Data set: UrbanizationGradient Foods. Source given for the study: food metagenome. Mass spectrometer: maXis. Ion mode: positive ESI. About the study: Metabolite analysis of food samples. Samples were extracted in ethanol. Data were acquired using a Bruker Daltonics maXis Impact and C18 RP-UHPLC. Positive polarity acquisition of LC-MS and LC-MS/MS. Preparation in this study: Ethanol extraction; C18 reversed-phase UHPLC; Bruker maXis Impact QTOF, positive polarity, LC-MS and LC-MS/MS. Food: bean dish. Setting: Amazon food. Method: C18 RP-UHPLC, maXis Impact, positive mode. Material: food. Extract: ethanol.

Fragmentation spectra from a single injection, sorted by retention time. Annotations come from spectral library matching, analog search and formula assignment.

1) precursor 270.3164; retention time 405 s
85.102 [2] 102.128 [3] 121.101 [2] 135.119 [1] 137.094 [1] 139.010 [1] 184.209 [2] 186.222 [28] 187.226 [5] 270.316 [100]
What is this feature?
Ion formula C18H40N+; adduct and structure open. Likely class: Organonitrogen compounds. May be an in-source fragment. Confidence 1.00.
Fragment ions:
85.102 C6H13+
102.128 C6H16N+
184.209 C12H26N+ (loss of C6H14)
186.222 C12H28N+ (loss of C6H12)
270.316 C18H40N+ precursor

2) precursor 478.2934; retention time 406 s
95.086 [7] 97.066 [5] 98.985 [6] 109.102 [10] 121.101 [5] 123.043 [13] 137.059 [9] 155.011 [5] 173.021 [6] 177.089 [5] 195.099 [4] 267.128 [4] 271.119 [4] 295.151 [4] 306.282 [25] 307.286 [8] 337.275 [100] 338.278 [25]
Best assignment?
LPE 18:2, C23H44NO7P, [M+H]+; lysophosphatidylethanolamine by its class-specific fragments.
Fragment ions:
95.086 C7H11+
97.066 C6H9O+
98.985 H4O4P+
109.102 C8H13+
121.101 C9H13+
155.011 C3H8O5P+
173.021 C3H10O6P+
306.282 C20H36NO+
337.275 C21H37O3+

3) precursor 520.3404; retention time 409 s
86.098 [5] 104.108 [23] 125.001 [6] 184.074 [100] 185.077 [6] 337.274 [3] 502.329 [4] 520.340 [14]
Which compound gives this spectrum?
LPC 18:2, C26H50NO7P, [M+H]+; lysophosphatidylcholine by its class-specific fragments.
Fragment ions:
86.098 C5H12N+
104.108 C5H14NO+
125.001 C2H6O4P+
184.074 C5H15NO4P+
502.329 C26H49NO6P+ (loss of H2O)
520.340 C26H51NO7P+ precursor

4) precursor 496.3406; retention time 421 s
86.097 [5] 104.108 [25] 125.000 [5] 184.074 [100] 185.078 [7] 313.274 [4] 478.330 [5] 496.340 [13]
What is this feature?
LPC 16:0, C24H50NO7P, [M+H]+; lysophosphatidylcholine by its class-specific fragments.
Fragment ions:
86.097 C5H12N+
104.108 C5H14NO+
125.000 C2H6O4P+
184.074 C5H15NO4P+
478.330 C24H49NO6P+ (loss of H2O)
496.340 C24H51NO7P+ precursor

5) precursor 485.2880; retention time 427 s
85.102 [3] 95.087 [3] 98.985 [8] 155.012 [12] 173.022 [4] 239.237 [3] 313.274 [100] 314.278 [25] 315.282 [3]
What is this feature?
C22H45O9P, seen as [M+H]+: LPG 16:0.
Fragment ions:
155.012 C3H8O5P+
173.022 C3H10O6P+
239.237 C16H31O+
313.274 C19H37O3+

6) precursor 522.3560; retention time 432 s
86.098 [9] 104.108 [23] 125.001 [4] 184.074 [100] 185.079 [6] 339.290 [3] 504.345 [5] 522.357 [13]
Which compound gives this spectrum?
[M+H]+ of LPC 18:1, C26H52NO7P (rule-based lipid annotation).
Fragment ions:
86.098 C5H12N+
104.108 C5H14NO+
125.001 C2H6O4P+
184.074 C5H15NO4P+
504.345 C26H51NO6P+ (loss of H2O)
522.357 C26H53NO7P+ precursor

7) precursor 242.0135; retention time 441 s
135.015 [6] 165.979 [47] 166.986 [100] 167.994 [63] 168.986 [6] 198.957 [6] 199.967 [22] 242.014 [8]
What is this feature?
Ion C10H12NS3+, likely [M+H]+ of C10H11NS3; structure open. Likely class: Benzothiazoles. Confidence 0.98.
Fragment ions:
165.979 C7H4NS2+ (loss of C3H8S)
167.994 C7H6NS2+ (loss of C3H6S)
199.967 C7H6NS3+ (loss of C3H6)
242.014 C10H12NS3+ precursor
Chance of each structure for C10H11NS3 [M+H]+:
2-(propyldisulfanyl)-1,3-benzothiazole, CCCSSc1nc2ccccc2s1: 0.30
2-(propan-2-yldisulfanyl)-1,3-benzothiazole, CC(C)SSc1nc2ccccc2s1: 0.25
other: 0.45

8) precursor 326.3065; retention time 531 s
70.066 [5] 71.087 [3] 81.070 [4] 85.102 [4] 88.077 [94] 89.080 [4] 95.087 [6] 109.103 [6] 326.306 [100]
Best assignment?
Level 3: related to the [M+H]+ ion of Ala-C16:0, CCCCCCCCCCCCCCCC(=O)NC(C)C(=O)O, with +CH2 -O (-1.9793 Da). Ion C20H40NO2+, neutral C20H39NO2. The formula is firmer than the structure.
Fragment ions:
81.070 C6H9+
85.102 C6H13+
88.077 C4H10NO+
95.087 C7H11+
109.103 C8H13+
326.306 C20H40NO2+ precursor

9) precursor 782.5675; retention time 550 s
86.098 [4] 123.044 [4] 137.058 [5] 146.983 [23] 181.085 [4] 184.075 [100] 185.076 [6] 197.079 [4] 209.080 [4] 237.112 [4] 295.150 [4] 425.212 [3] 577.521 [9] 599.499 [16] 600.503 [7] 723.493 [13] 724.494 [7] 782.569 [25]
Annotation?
Ion formula C42H82NNaO8P+; adduct and structure open. Likely class: Glycerophospholipids. Confidence 0.97.
Fragment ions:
146.983 C2H5NaO4P+
724.494 C38H72NNaO8P+ (loss of C4H10)
782.569 C42H82NNaO8P+ precursor

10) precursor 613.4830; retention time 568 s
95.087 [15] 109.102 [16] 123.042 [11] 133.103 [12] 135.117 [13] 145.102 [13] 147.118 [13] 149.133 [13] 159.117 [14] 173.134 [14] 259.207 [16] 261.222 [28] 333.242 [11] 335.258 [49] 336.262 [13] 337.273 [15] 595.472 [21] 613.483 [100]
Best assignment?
Ion C39H65O5+, likely [M+H]+ of C39H64O5; structure open. Likely class: Glycerolipids. Confidence 0.93.
Fragment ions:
95.087 C7H11+
109.102 C8H13+
133.103 C10H13+
135.117 C10H15+
145.102 C11H13+
147.118 C11H15+
149.133 C11H17+
159.117 C12H15+
173.134 C13H17+
259.207 C18H27O+
261.222 C18H29O+
335.258 C21H35O3+
595.472 C39H63O4+ (loss of H2O)
613.483 C39H65O5+ precursor

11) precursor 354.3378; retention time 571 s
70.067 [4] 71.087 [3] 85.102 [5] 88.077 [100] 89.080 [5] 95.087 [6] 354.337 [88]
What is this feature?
Ion C22H44NO2+, likely [M+H]+ of C22H43NO2; structure open. Confidence 0.90.
Fragment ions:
70.067 C4H8N+
85.102 C6H13+
88.077 C4H10NO+
95.087 C7H11+
354.337 C22H44NO2+ precursor
Chance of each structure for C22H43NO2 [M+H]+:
1-morpholin-4-yloctadecan-1-one, CCCCCCCCCCCCCCCCCC(=O)N1CCOCC1: 0.27
other: 0.73

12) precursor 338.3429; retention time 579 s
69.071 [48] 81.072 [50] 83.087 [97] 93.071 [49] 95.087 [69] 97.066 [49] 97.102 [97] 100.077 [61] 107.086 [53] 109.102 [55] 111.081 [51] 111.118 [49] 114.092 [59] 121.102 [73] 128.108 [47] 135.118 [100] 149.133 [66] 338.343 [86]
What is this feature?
Lipid FA 22:1 amide (C22H43NO, [M+H]+), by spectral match. (fatty acid amide).
Fragment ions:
69.071 C5H9+
81.072 C6H9+
83.087 C6H11+
93.071 C7H9+
95.087 C7H11+
97.066 C6H9O+
97.102 C7H13+
100.077 C5H10NO+
107.086 C8H11+
109.102 C8H13+
111.081 C7H11O+
111.118 C8H15+
114.092 C6H12NO+
121.102 C9H13+
128.108 C7H14NO+
135.118 C10H15+
149.133 C11H17+
338.343 C22H44NO+ precursor

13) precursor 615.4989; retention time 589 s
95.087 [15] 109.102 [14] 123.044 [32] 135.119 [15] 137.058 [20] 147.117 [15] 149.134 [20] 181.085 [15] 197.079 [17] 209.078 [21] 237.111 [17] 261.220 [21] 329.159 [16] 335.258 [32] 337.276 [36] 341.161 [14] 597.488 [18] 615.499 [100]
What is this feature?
Ion C39H67O5+, likely [M+H]+ of C39H66O5; structure open. Likely class: Glycerolipids. Confidence 0.96.
Fragment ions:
95.087 C7H11+
109.102 C8H13+
135.119 C10H15+
147.117 C11H15+
149.134 C11H17+
335.258 C21H35O3+
337.276 C21H37O3+
597.488 C39H65O4+ (loss of H2O)
615.499 C39H67O5+ precursor

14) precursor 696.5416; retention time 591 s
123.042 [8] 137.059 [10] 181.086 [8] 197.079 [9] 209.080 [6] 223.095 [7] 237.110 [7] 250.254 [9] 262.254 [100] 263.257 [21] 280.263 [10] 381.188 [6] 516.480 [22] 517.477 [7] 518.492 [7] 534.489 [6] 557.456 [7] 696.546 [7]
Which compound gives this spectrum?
Ion formula C40H74NO8+; adduct and structure open. Likely class: Sphingolipids. Confidence 1.00.
Fragment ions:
181.086 C10H13O3+
250.254 C17H32N+
262.254 C18H32N+
516.480 C34H62NO2+
517.477 C38H61+
534.489 C34H64NO3+
696.546 C40H74NO8+ precursor

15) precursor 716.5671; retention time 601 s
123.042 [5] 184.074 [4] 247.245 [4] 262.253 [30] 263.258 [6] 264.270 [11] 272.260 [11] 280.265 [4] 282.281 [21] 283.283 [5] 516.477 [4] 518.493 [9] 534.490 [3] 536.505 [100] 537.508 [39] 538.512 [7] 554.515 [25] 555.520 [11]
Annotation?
Ion C40H78NO9+, likely [M+H]+ of C40H77NO9; structure open. Likely class: Sphingolipids. Confidence 0.96.
Fragment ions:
262.253 C18H32N+
264.270 C18H34N+
272.260 C16H34NO2+
282.281 C18H36NO+
518.493 C34H64NO2+
536.505 C34H66NO3+
554.515 C34H68NO4+

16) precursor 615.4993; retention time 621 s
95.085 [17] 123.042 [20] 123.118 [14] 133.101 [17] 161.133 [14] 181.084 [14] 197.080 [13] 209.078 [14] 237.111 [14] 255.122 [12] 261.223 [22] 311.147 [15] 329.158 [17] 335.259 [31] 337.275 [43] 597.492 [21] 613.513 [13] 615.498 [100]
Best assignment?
Best ion formula, uncertain: C39H67O5+.
Fragment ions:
95.085 C7H11+
123.118 C9H15+
133.101 C10H13+
161.133 C12H17+
261.223 C18H29O+
335.259 C21H35O3+
337.275 C21H37O3+
597.492 C39H65O4+ (loss of H2O)
615.498 C39H67O5+ precursor

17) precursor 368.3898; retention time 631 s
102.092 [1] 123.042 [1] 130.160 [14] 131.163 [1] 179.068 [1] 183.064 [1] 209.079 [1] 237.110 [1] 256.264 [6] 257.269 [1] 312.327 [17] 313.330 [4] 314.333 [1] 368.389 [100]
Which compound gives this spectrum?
Ion C24H50NO+, likely [M+H]+ of C24H49NO; structure open. Likely class: Fatty Acyls. Confidence 0.99.
Fragment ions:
130.160 C8H20N+
256.264 C16H34NO+
312.327 C20H42NO+ (loss of C4H8)
368.389 C24H50NO+ precursor
Chance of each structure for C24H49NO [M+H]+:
N,N-dibutylhexadecanamide, CCCCCCCCCCCCCCCC(=O)N(CCCC)CCCC: 0.29
CCCCCCCCCCCCCCCC(=O)N(CC(C)C)CC(C)C (in silico): 0.10
other: 0.61

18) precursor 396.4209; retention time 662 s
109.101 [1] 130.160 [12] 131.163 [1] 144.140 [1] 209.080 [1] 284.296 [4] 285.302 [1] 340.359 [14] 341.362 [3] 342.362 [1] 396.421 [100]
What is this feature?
Ion C26H54NO+, likely [M+H]+ of C26H53NO; structure open. Likely class: Fatty Acyls. Confidence 0.97.
Fragment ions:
109.101 C8H13+
130.160 C8H20N+
144.140 C8H18NO+
284.296 C18H38NO+
340.359 C22H46NO+ (loss of C4H8)
396.421 C26H54NO+ precursor
Chance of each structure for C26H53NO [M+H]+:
N,N-dibutyloctadecanamide, CCCCCCCCCCCCCCCCCC(=O)N(CCCC)CCCC: 0.24
N,N-bis(2-methylpropyl)octadecanamide, CCCCCCCCCCCCCCCCCC(=O)N(CC(C)C)CC(C)C: 0.21
N,N-di(butan-2-yl)octadecanamide, CCCCCCCCCCCCCCCCCC(=O)N(C(C)CC)C(C)CC: 0.04
other: 0.51

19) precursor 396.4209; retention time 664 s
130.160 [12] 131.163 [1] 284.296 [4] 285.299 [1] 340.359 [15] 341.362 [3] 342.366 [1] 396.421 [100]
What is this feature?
Ion C26H54NO+, likely [M+H]+ of C26H53NO; structure open. Likely class: Fatty Acyls. Confidence 0.97.
Fragment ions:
130.160 C8H20N+
284.296 C18H38NO+
340.359 C22H46NO+ (loss of C4H8)
396.421 C26H54NO+ precursor
Chance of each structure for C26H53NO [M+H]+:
N,N-dibutyloctadecanamide, CCCCCCCCCCCCCCCCCC(=O)N(CCCC)CCCC: 0.24
N,N-bis(2-methylpropyl)octadecanamide, CCCCCCCCCCCCCCCCCC(=O)N(CC(C)C)CC(C)C: 0.21
N,N-di(butan-2-yl)octadecanamide, CCCCCCCCCCCCCCCCCC(=O)N(C(C)CC)C(C)CC: 0.04
other: 0.51

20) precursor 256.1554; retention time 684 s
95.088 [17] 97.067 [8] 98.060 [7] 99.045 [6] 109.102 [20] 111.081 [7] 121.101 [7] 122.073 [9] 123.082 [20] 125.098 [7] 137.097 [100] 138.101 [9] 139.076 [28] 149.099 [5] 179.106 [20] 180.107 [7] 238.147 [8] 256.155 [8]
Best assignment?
Ion formula C13H22NO4+; adduct and structure open. Confidence 0.97.
Fragment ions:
97.067 C6H9O+
98.060 C5H8NO+
99.045 C5H7O2+
109.102 C8H13+
111.081 C7H11O+
125.098 C8H13O+
137.097 C9H13O+
139.076 C8H11O2+
238.147 C13H20NO3+ (loss of H2O)
256.155 C13H22NO4+ precursor
